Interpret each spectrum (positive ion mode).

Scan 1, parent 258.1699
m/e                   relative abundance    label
258.1700              100                   C13H24NO4+ (precursor)
58.0656               96                    C3H8N+
123.1168              33                    C9H15+
197.8909              19
253.8799              12
180.8886              7
81.0703               7                     C6H9+
215.9022              6
84.0808               5                     C5H10N+
214.8947              4
Annotation?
C13H24NO4+; most likely C13H23NO4 as [M+H]+. No structure assigned. (p = 0.97). tR 0.8 min.
Possible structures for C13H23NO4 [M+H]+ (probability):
- 4-oxo-4-(2,2,6,6-tetramethylpiperidin-4-yl)oxybutanoic acid, CC1(C)CC(OC(=O)CCC(=O)O)CC(C)(C)N1: 0.39
- COC(=O)CC(=O)OC1CC(C)(C)NC(C)(C)C1: 0.07
- something else: 0.54

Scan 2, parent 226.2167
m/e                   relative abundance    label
226.2168              100                   C14H28NO+ (precursor)
100.0757              23                    C5H10NO+
86.0602               10                    C4H8NO+
57.0704               2                     C4H9+
99.9446               2
118.9628              2
197.8269              2
125.1160              1
66.0112               1
54.9464               1
Best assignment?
The ion is C14H28NO+. (p = 0.94). tR 4.4 min.

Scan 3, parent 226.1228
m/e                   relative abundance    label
91.0543               100                   C7H7+
226.1229              13                    C15H16NO+ (precursor)
181.1013              10                    C14H13+ loss of CH3NO
148.0755              7                     C9H10NO+ loss of C6H6
92.0576               4
Annotation?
The ion is C15H16NO+. (p = 1.00). tR 5.0 min.

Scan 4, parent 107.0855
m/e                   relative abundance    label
107.0855              100                   C8H11+ (precursor)
91.0543               90                    C7H7+ loss of CH4
105.0699              41
79.0544               15                    C6H7+ loss of C2H4
85.0068               14
65.0389               12                    C5H5+ loss of C3H6
67.0546               6                     C5H7+ loss of C3H4
97.0078               4
Annotation?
The ion is C8H11+. (p = 1.00). tR 5.6 min.
Possible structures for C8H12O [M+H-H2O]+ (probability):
- 2,5-dimethylcyclohexa-2,4-dien-1-ol, CC1=CC=C(C)C(O)C1: 0.07
- 1,5-dimethylcyclohexa-2,4-dien-1-ol, CC1=CC=CC(C)(O)C1: 0.06
- 1,4-dimethylcyclohexa-2,4-dien-1-ol, CC1=CCC(C)(O)C=C1: 0.05
- something else: 0.82

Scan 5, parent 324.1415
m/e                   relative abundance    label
155.0312              100                   C5H8NaO4+
123.1168              72                    C9H15+
277.1413              59
324.1427              37                    C14H23NNaO6+ (precursor)
115.0388              14                    C5H7O3+
199.7942              8
206.9288              7
170.8807              7
58.9258               5
Best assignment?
C14H23NNaO6+; most likely C14H23NO6 as [M+Na]+. No structure assigned. Class: Fatty Acyls. (p = 0.94). tR 5.6 min.

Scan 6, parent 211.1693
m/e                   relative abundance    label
97.0649               100                   C6H9O+
155.1071              70                    C9H15O2+ loss of C4H8
211.1696              64                    C13H23O2+ (precursor)
128.9506              54
57.0704               46                    C4H9+
59.0496               40                    C3H7O+
85.0285               31                    C4H5O2+
141.0918              17                    C8H13O2+ loss of C5H10
137.0960              15                    C9H13O+ loss of C4H10O
146.9623              13
123.0806              10                    C8H11O+ loss of C5H12O
109.1013              8                     C8H13+
97.1011               7                     C7H13+
115.1114              7                     C7H15O+ loss of C6H8O
Which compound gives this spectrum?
C13H23O2+; most likely C13H22O2 as [M+H]+. No structure assigned. (p = 0.96). tR 5.7 min.

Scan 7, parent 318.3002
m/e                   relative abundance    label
318.3000              100                   C18H40NO3+ (precursor)
270.2789              40                    C17H36NO+ loss of CH4O2
88.0759               9                     C4H10NO+
74.0605               9                     C3H8NO+
122.0806              5                     C4H12NO3+
138.0474              4
56.0500               4                     C3H6N+
118.0867              4                     C5H12NO2+
Annotation?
The ion is C18H40NO3+. (p = 0.99). tR 5.7 min.
Possible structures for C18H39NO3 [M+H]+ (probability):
- N,N-bis(2-hydroxyethyl)tetradecan-1-amine oxide, CCCCCCCCCCCCCC[N+]([O-])(CCO)CCO: 0.27
- something else: 0.73

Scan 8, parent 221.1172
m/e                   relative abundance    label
165.0547              100                   C9H9O3+ loss of C4H8
156.9694              84
221.1177              80                    C13H17O3+ (precursor)
179.1068              79                    C11H15O2+ loss of C2H2O
138.9590              61
57.0703               31                    C4H9+
84.9598               29
161.0960              28                    C11H13O+ loss of C2H4O2
90.9769               23
137.0597              17                    C8H9O2+ loss of C5H8O
113.9639              10
72.9373               7
175.1115              6                     C12H15O+ loss of CH2O2
203.1069              5                     C13H15O2+ loss of H2O
179.9856              5
198.0019              5
166.0578              5
180.1114              5
78.0261               4
174.8613              4
What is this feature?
The ion is C13H17O3+. (p = 0.99). tR 6.4 min.
Possible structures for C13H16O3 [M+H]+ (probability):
- 1-(5-Acetyl-2-hydroxyphenyl)-3-methylbutan-1-one, CC(=O)c1ccc(O)c(C(=O)CC(C)C)c1: 0.12
- something else: 0.88

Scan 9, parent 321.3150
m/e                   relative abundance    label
321.3139              100                   C22H41O+ (precursor)
95.0856               78                    C7H11+
69.0702               77                    C5H9+
83.0858               73                    C6H11+
97.1013               66                    C7H13+
81.0701               51                    C6H9+
109.1013              46                    C8H13+
57.0703               39                    C4H9+
111.1167              34                    C8H15+
55.0547               31                    C4H7+
67.0546               28                    C5H7+
135.1170              16                    C10H15+
184.8883              15
123.1165              15                    C9H15+
303.3058              14                    C22H39+ loss of H2O
121.1014              12                    C9H13+
149.1330              11                    C11H17+
93.0697               10                    C7H9+
71.0858               8                     C5H11+
168.0341              8
107.0854              8                     C8H11+
115.0151              8
108.1462              6
What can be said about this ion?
The ion is C22H41O+. Class: Fatty Acyls. (p = 1.00). tR 9.0 min.

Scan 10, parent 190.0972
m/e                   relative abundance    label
190.0971              100                   C10H12N3O+ (precursor)
148.0869              24                    C8H10N3+ loss of C2H2O
149.0822              19
172.0871              16                    C10H10N3+ loss of H2O
107.0605              14                    C6H7N2+ loss of C4H5NO
173.0810              12
108.9044              10
108.0558              10                    C5H6N3+ loss of C5H6O
149.0708              8                     C8H9N2O+ loss of C2H3N
125.0710              8                     C6H9N2O+ loss of C4H3N
149.1078              7
149.9306              5
150.1027              4
150.0666              3                     C7H8N3O+ loss of C3H4
173.1080              3
162.1024              2                     C9H12N3+ loss of CO
84.0444               2                     C4H6NO+
163.0984              2
132.0557              2                     C7H6N3+ loss of C3H6O
108.0810              2                     C7H10N+ loss of C3H2N2O
109.0758              2                     C6H9N2+ loss of C4H3NO
174.0780              2
150.0551              2
121.0760              2                     C7H9N2+ loss of C3H3NO
83.0605               2                     C4H7N2+
174.1023              2
133.0759              2                     C8H9N2+ loss of C2H3NO
147.0912              2                     C9H11N2+ loss of HNCO
163.1234              2
123.0788              2
148.1116              1
163.0860              1                     C9H11N2O+ loss of HCN
167.9416              1
122.0720              1                     C6H8N3+ loss of C4H4O
66.0341               1                     C4H4N+
135.0921              1                     C8H11N2+ loss of C2HNO
What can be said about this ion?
The ion is C10H12N3O+. (p = 1.00). tR 11.7 min.

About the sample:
Acquired on: Q Exactive
Study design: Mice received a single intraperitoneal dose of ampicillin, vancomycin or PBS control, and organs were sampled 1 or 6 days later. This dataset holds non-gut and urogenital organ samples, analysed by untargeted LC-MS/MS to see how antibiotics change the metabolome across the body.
Sample: run type: blank
Title: ABX 3D Mouse Plates 22-28
